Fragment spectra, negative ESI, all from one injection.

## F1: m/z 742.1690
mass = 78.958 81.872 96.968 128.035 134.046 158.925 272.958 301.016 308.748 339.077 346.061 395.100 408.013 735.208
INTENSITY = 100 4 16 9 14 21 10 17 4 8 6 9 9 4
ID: C24H38N7O14P2S-; most likely C24H39N7O14P2S as [M-H]-. No structure assigned. Class: Fatty Acyls.
Chance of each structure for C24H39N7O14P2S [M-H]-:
- CCC(=O)SCCNC(=O)CCNC(=O)C(O)C(C)(C)COP(=O)(O)OP(=O)(O)OCC1OC(n2cnc3c(N)ncnc32)C(O)C1O (in silico) 19%
- other 81%
Peak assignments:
- m/z 78.958 O3P-
- m/z 96.968 H2O4P-
- m/z 128.035 C5H6NO3-

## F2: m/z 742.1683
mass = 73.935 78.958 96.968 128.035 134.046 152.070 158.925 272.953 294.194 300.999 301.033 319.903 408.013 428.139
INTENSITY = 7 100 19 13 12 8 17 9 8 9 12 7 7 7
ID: C24H38N7O14P2S-; most likely C24H39N7O14P2S as [M-H]-. No structure assigned. Class: Fatty Acyls.
Chance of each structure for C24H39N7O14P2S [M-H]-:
- CCC(=O)SCCNC(=O)CCNC(=O)C(O)C(C)(C)COP(=O)(O)OP(=O)(O)OCC1OC(n2cnc3c(N)ncnc32)C(O)C1O (in silico) 19%
- other 81%
Peak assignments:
- m/z 78.958 O3P-
- m/z 96.968 H2O4P-
- m/z 128.035 C5H6NO3-

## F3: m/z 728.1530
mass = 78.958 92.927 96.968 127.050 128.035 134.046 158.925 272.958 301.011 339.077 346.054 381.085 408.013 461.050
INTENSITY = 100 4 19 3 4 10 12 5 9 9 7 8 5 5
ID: C23H36N7O14P2S-; most likely C23H37N7O14P2S as [M-H]-. No structure assigned. Class: Fatty Acyls.
Chance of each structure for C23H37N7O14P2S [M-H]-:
- 3'-dephospho-acetyl-coenzyme A, CC(=O)SCCNC(=O)CCNC(=O)C(O)C(C)(C)COP(=O)(O)OP(=O)(O)OCC1OC(n2cnc3c(N)ncnc32)C(O)C1O 43%
- other 57%
Peak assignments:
- m/z 78.958 O3P-
- m/z 96.968 H2O4P-
- m/z 128.035 C5H6NO3-

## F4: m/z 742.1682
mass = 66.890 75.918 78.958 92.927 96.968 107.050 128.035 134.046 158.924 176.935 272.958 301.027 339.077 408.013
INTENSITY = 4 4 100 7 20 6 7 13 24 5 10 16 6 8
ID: C24H38N7O14P2S-; most likely C24H39N7O14P2S as [M-H]-. No structure assigned. Class: Fatty Acyls.
Chance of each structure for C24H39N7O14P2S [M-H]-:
- CCC(=O)SCCNC(=O)CCNC(=O)C(O)C(C)(C)COP(=O)(O)OP(=O)(O)OCC1OC(n2cnc3c(N)ncnc32)C(O)C1O (in silico) 19%
- other 81%
Peak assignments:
- m/z 78.958 O3P-
- m/z 96.968 H2O4P-
- m/z 107.050 C7H7O-
- m/z 128.035 C5H6NO3-

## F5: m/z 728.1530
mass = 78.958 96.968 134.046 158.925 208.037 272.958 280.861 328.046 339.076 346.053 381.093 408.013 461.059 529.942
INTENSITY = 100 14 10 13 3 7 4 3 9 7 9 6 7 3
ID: C23H36N7O14P2S-; most likely C23H37N7O14P2S as [M-H]-. No structure assigned. Class: Fatty Acyls.
Chance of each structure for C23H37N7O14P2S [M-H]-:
- 3'-dephospho-acetyl-coenzyme A, CC(=O)SCCNC(=O)CCNC(=O)C(O)C(C)(C)COP(=O)(O)OP(=O)(O)OCC1OC(n2cnc3c(N)ncnc32)C(O)C1O 43%
- other 57%
Peak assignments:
- m/z 78.958 O3P-
- m/z 96.968 H2O4P-

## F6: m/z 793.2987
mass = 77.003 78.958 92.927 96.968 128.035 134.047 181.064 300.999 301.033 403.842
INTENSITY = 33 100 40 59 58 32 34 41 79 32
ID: No annotation.

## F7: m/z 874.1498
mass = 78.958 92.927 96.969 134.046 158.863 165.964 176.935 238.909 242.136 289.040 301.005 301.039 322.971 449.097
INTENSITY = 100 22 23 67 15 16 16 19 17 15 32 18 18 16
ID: Not annotated.

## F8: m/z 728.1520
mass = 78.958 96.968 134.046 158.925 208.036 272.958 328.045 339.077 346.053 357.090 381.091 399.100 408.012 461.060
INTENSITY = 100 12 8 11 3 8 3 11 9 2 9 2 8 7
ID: C23H36N7O14P2S-; most likely C23H37N7O14P2S as [M-H]-. No structure assigned. Class: Fatty Acyls.
Chance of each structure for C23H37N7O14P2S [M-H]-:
- 3'-dephospho-acetyl-coenzyme A, CC(=O)SCCNC(=O)CCNC(=O)C(O)C(C)(C)COP(=O)(O)OP(=O)(O)OCC1OC(n2cnc3c(N)ncnc32)C(O)C1O 43%
- other 57%
Peak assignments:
- m/z 78.958 O3P-
- m/z 96.968 H2O4P-

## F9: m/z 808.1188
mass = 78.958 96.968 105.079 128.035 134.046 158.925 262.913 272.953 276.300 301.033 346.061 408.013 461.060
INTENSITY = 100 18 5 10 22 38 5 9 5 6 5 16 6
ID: [M-H]- of C23H38N7O17P3S: Acetyl-CoA, CC(=O)SCCNC(=O)CCNC(=O)C(O)C(C)(C)COP(=O)(O)OP(=O)(O)OCC1OC(n2cnc3c(N)ncnc32)C(O)C1OP(=O)(O)O, or an isomer much like it. Class: Fatty Acyls.
Chance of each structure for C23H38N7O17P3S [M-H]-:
- Acetyl-CoA, CC(=O)SCCNC(=O)CCNC(=O)C(O)C(C)(C)COP(=O)(O)OP(=O)(O)OCC1OC(n2cnc3c(N)ncnc32)C(O)C1OP(=O)(O)O 28%
- CC(C)(COP(=O)(O)OP(=O)(O)OCC1OC(n2cnc3c(N)ncnc32)C(O)C1OP(=O)(O)O)C(O)C(=O)NCCC(=O)NCCSCC=O 4%
- CC(=O)SCCNC(=O)CCNC(=O)C(O)C(C)(C)COP(=O)(O)OP(=O)(O)OCC1OC(n2cnc3c(N)ncnc32)C(OP(=O)(O)O)C1O 3%
- other 65%
Peak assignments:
- m/z 78.958 O3P-
- m/z 96.968 H2O4P-
- m/z 128.035 C5H6NO3-
- m/z 134.046 C5H4N5-

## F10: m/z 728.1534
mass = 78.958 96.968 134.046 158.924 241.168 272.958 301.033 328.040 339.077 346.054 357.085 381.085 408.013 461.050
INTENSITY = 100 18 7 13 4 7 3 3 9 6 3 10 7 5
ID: C23H36N7O14P2S-; most likely C23H37N7O14P2S as [M-H]-. No structure assigned. Class: Fatty Acyls.
Chance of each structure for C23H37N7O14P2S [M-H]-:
- 3'-dephospho-acetyl-coenzyme A, CC(=O)SCCNC(=O)CCNC(=O)C(O)C(C)(C)COP(=O)(O)OP(=O)(O)OCC1OC(n2cnc3c(N)ncnc32)C(O)C1O 43%
- other 57%
Peak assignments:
- m/z 78.958 O3P-
- m/z 241.168 C16H21N2-

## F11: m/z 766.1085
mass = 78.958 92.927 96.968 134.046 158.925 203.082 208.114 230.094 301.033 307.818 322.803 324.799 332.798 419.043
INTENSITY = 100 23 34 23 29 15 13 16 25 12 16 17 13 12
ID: [M-H]- of C21H36N7O16P3S: Coenzyme a, CC(C)(COP(=O)(O)OP(=O)(O)OCC1OC(n2cnc3c(N)ncnc32)C(O)C1OP(=O)(O)O)C(O)C(=O)NCCC(=O)NCCS, or an isomer much like it. Class: Purine nucleotides.
Chance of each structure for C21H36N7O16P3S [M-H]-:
- Coenzyme a, CC(C)(COP(=O)(O)OP(=O)(O)OCC1OC(n2cnc3c(N)ncnc32)C(O)C1OP(=O)(O)O)C(O)C(=O)NCCC(=O)NCCS 44%
- CC(C)(COP(=O)(OCC1OC(n2cnc3c(N)ncnc32)C(O)C1OP(=O)(O)O)OP(=O)(O)O)C(O)C(=O)NCCC(=O)NCCS 11%
- CC(C)(COP(=O)(O)OP(=O)(O)OCC1OC(n2cnc3c(N)ncnc32)C(OP(=O)(O)O)C1O)C(O)C(=O)NCCC(=O)NCCS 8%
- other 37%
Peak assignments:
- m/z 78.958 O3P-
- m/z 96.968 H2O4P-

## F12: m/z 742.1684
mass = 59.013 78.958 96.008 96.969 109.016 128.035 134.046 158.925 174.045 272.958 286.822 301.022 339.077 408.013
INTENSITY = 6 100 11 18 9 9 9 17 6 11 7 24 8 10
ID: C24H38N7O14P2S-; most likely C24H39N7O14P2S as [M-H]-. No structure assigned. Class: Fatty Acyls.
Chance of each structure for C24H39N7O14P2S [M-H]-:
- CCC(=O)SCCNC(=O)CCNC(=O)C(O)C(C)(C)COP(=O)(O)OP(=O)(O)OCC1OC(n2cnc3c(N)ncnc32)C(O)C1O (in silico) 19%
- other 81%
Peak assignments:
- m/z 59.013 C2H3O2-
- m/z 78.958 O3P-
- m/z 96.008 C4H2NO2-
- m/z 96.969 H2O4P-
- m/z 128.035 C5H6NO3-

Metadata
Study organism: Rattus norvegicus
Acquired on: Thermo Q Exactive HF-X Orbitrap
This injection: method: negative ion mode, reversed phase HSS T3; material: Rat H9C2 cell line; chromatography: Reversed phase; ACQUITY UPLC HSS T3 (100 x 2.1mm,1.8um)
Dataset: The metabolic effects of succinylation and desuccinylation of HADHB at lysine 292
